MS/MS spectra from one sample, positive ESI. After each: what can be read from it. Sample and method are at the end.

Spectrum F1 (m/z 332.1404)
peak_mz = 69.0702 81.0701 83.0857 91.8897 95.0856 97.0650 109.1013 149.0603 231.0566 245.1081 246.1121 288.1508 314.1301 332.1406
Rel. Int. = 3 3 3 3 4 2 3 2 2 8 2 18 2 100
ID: Likely formula C17H18FN3O3 ([M+H]+, ion C17H19FN3O3+). Likely class: Quinolines and derivatives. Estimated probability 1.00. Elutes at 5.9 min.
Peak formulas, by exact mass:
  m/z 69.0702 C5H9+
  m/z 81.0701 C6H9+
  m/z 83.0857 C6H11+
  m/z 95.0856 C7H11+
  m/z 97.0650 C6H9O+
  m/z 109.1013 C8H13+
  m/z 231.0566 C12H8FN2O2+
  m/z 288.1508 C16H19FN3O+ (loss of CO2)
  m/z 314.1301 C17H17FN3O2+ (loss of H2O)
  m/z 332.1406 C17H19FN3O3+ (precursor)

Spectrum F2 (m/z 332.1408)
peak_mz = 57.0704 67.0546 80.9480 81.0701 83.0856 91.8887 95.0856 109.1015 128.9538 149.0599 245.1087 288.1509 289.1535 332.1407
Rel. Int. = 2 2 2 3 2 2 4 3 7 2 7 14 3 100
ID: Likely formula C17H18FN3O3 ([M+H]+, ion C17H19FN3O3+). Likely class: Quinolines and derivatives. Estimated probability 0.96. Elutes at 5.7 min.
Peak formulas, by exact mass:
  m/z 57.0704 C4H9+
  m/z 67.0546 C5H7+
  m/z 81.0701 C6H9+
  m/z 83.0856 C6H11+
  m/z 95.0856 C7H11+
  m/z 109.1015 C8H13+
  m/z 149.0599 C9H9O2+
  m/z 288.1509 C16H19FN3O+ (loss of CO2)
  m/z 332.1407 C17H19FN3O3+ (precursor)

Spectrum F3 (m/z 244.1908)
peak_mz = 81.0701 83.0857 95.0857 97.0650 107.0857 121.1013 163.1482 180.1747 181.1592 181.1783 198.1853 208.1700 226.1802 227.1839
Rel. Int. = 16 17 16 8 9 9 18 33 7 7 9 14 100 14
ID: Likely formula C13H25NO3 ([M+H]+, ion C13H26NO3+). Likely class: Fatty Acyls. Estimated probability 0.96. Elutes at 5.8 min.
Structure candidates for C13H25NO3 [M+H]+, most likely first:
  21% 13-amino-13-oxotridecanoic acid, NC(=O)CCCCCCCCCCCC(=O)O (in silico)
  79% something else
Peak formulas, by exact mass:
  m/z 81.0701 C6H9+
  m/z 83.0857 C6H11+
  m/z 95.0857 C7H11+
  m/z 97.0650 C6H9O+
  m/z 107.0857 C8H11+
  m/z 121.1013 C9H13+
  m/z 163.1482 C12H19+ (loss of CH7NO3)
  m/z 180.1747 C12H22N+ (loss of CH2O2 + H2O)
  m/z 181.1592 C12H21O+ (loss of CH5NO2)
  m/z 198.1853 C12H24NO+ (loss of CH2O2)
  m/z 208.1700 C13H22NO+ (loss of 2 H2O)
  m/z 226.1802 C13H24NO2+ (loss of H2O)

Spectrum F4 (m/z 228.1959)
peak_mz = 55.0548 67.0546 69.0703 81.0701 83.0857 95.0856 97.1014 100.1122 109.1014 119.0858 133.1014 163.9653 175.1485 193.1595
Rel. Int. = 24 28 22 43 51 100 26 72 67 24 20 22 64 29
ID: The ion is C13H26NO2+. Estimated probability 1.00. Elutes at 5.7 min.
Peak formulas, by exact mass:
  m/z 55.0548 C4H7+
  m/z 67.0546 C5H7+
  m/z 69.0703 C5H9+
  m/z 81.0701 C6H9+
  m/z 83.0857 C6H11+
  m/z 95.0856 C7H11+
  m/z 97.1014 C7H13+
  m/z 100.1122 C6H14N+
  m/z 109.1014 C8H13+
  m/z 119.0858 C9H11+
  m/z 133.1014 C10H13+ (loss of C3H13NO2)
  m/z 175.1485 C13H19+ (loss of 2 H2O + NH3)
  m/z 193.1595 C13H21O+ (loss of H2O + NH3)

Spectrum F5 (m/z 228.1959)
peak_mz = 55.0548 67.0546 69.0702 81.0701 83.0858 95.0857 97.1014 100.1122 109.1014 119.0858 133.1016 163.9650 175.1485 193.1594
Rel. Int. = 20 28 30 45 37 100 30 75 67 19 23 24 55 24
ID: The ion is C13H26NO2+. Estimated probability 1.00. Elutes at 5.9 min.
Peak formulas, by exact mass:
  m/z 55.0548 C4H7+
  m/z 67.0546 C5H7+
  m/z 69.0702 C5H9+
  m/z 81.0701 C6H9+
  m/z 83.0858 C6H11+
  m/z 95.0857 C7H11+
  m/z 97.1014 C7H13+
  m/z 100.1122 C6H14N+
  m/z 109.1014 C8H13+
  m/z 119.0858 C9H11+
  m/z 133.1016 C10H13+ (loss of C3H13NO2)
  m/z 175.1485 C13H19+ (loss of 2 H2O + NH3)
  m/z 193.1594 C13H21O+ (loss of H2O + NH3)

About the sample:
Sample origin: Homo sapiens
Acquired on: Q Exactive
Preparation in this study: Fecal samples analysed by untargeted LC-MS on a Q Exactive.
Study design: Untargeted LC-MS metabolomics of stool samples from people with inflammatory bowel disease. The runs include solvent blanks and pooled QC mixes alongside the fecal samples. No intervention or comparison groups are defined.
Clinical group: inflammatory bowel disease
Material: feces
Data set: IBD Stool Samples Metabolomics
